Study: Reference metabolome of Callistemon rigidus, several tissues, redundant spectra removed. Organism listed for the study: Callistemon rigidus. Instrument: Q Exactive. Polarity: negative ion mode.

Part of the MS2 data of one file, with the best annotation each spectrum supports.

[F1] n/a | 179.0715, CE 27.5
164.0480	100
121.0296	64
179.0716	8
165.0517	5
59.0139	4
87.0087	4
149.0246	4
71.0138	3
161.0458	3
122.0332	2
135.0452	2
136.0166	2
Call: Ion formula C10H11O3-; adduct and structure open. Likely class: Phenols.
Fragment ions: 59.0139 C2H3O2-; 87.0087 C3H3O3- (C7H8 lost); 121.0296 C7H5O2- (C3H6O lost); 149.0246 C8H5O3- (C2H6 lost); 164.0480 C9H8O3-•; 179.0716 C10H11O3- precursor

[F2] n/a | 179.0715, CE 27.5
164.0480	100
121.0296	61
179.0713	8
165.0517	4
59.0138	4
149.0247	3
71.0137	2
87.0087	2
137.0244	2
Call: Ion formula C10H11O3-; adduct and structure open. Likely class: Phenols.
Fragment ions: 121.0296 C7H5O2- (C3H6O lost); 164.0480 C9H8O3-•; 179.0713 C10H11O3- precursor

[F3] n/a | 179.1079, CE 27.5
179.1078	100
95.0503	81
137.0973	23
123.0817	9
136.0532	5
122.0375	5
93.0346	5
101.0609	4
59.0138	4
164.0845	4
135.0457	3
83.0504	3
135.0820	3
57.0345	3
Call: Ion formula C11H15O2-; adduct and structure open.
Fragment ions: 59.0138 C2H3O2-; 93.0346 C6H5O- (C5H10O lost); 95.0503 C6H7O- (C5H8O lost); 101.0609 C5H9O2- (C6H6 lost); 123.0817 C8H11O- (C3H4O lost); 137.0973 C9H13O- (C2H2O lost); 179.1078 C11H15O2- precursor

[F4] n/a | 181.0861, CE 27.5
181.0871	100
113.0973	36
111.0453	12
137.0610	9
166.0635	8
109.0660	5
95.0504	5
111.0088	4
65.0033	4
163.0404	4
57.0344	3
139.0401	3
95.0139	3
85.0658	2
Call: Ion formula C10H13O3-; adduct and structure open.
Fragment ions: 57.0344 C3H5O-; 65.0033 C4HO-; 85.0658 C5H9O- (C5H4O2 lost); 95.0139 C5H3O2- (C5H10O lost); 95.0504 C6H7O- (C4H6O2 lost); 109.0660 C7H9O- (C3H4O2 lost); 111.0088 C5H3O3- (C5H10 lost); 111.0453 C6H7O2- (C4H6O lost); 137.0610 C8H9O2- (C2H4O lost); 139.0401 C7H7O3- (C3H6 lost); 166.0635 C9H10O3-•; 181.0871 C10H13O3- precursor

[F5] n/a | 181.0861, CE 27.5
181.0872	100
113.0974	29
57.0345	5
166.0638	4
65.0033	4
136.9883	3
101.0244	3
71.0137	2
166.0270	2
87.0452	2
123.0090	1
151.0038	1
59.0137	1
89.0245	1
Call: Ion formula C10H13O3-; adduct and structure open.
Fragment ions: 57.0345 C3H5O-; 59.0137 C2H3O2-; 65.0033 C4HO-; 71.0137 C3H3O2-; 87.0452 C4H7O2- (C6H6O lost); 89.0245 C3H5O3- (C7H8 lost); 101.0244 C4H5O3- (C6H8 lost); 166.0638 C9H10O3-•; 181.0872 C10H13O3- precursor

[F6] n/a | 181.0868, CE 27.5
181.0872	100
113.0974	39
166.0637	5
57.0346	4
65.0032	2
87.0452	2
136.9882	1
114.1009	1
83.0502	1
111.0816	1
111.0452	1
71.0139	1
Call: Ion formula C10H13O3-; adduct and structure open.
Fragment ions: 57.0346 C3H5O-; 65.0032 C4HO-; 87.0452 C4H7O2- (C6H6O lost); 166.0637 C9H10O3-•; 181.0872 C10H13O3- precursor

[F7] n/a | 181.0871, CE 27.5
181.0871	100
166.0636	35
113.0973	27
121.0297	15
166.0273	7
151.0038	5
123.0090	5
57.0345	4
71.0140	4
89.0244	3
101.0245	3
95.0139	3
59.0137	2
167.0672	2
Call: Ion formula C10H13O3-; adduct and structure open. Likely class: Phenols.
Fragment ions: 57.0345 C3H5O-; 59.0137 C2H3O2-; 71.0140 C3H3O2-; 89.0244 C3H5O3- (C7H8 lost); 95.0139 C5H3O2- (C5H10O lost); 101.0245 C4H5O3- (C6H8 lost); 121.0297 C7H5O2- (C3H8O lost); 166.0636 C9H10O3-•; 181.0871 C10H13O3- precursor

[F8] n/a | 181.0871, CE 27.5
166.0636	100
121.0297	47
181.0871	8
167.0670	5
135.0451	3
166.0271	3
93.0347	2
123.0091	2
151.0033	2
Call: Ion formula C10H13O3-; adduct and structure open.
Fragment ions: 121.0297 C7H5O2- (C3H8O lost); 166.0636 C9H10O3-•; 181.0871 C10H13O3- precursor

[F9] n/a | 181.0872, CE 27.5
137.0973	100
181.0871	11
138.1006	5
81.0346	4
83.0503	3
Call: Ion formula C10H13O3-; adduct and structure open.
Fragment ions: 137.0973 C9H13O- (CO2 lost); 181.0871 C10H13O3- precursor

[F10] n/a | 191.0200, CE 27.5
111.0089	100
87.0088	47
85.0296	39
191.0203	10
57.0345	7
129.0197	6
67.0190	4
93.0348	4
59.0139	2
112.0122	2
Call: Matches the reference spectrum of Citric acid. Formula C6H8O7, ion [M-H]-, structure O=C(O)CC(O)(CC(=O)O)C(=O)O. Class: Carboxylic acids and derivatives.
Fragment ions: 57.0345 C3H5O-; 85.0296 C4H5O2-; 87.0088 C3H3O3-; 111.0089 C5H3O3- (CH4O4 lost); 129.0197 C5H5O4- (CH2O3 lost); 191.0203 C6H7O7- precursor

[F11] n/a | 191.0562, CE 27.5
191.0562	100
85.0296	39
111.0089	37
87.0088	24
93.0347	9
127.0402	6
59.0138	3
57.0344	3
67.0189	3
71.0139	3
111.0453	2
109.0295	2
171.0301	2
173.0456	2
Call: Level 3: C7H12O6 | [M-H]- | Quinic acid or isomer | C1C(O)C(O)C(O)CC1(O)C(=O)O.
Fragment ions: 57.0344 C3H5O-; 59.0138 C2H3O2-; 67.0189 C4H3O-; 71.0139 C3H3O2-; 85.0296 C4H5O2-; 87.0088 C3H3O3-; 93.0347 C6H5O- (CH6O5 lost); 109.0295 C6H5O2- (CH6O4 lost); 111.0453 C6H7O2- (CH4O4 lost); 127.0402 C6H7O3- (CH2O2 + H2O lost); 173.0456 C7H9O5- (H2O lost); 191.0562 C7H11O6- precursor

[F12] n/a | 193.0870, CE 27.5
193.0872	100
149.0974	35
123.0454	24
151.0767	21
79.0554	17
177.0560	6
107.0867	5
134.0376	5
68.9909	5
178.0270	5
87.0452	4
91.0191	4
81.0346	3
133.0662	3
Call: Ion formula C11H13O3-; adduct and structure open.
Fragment ions: 79.0554 C6H7-; 81.0346 C5H5O-; 87.0452 C4H7O2-; 107.0867 C8H11- (C3H2O3 lost); 123.0454 C7H7O2- (C4H6O lost); 133.0662 C9H9O- (C2H4O2 lost); 134.0376 C8H6O2-•; 149.0974 C10H13O- (CO2 lost); 151.0767 C9H11O2- (C2H2O lost); 177.0560 C10H9O3- (CH4 lost); 193.0872 C11H13O3- precursor
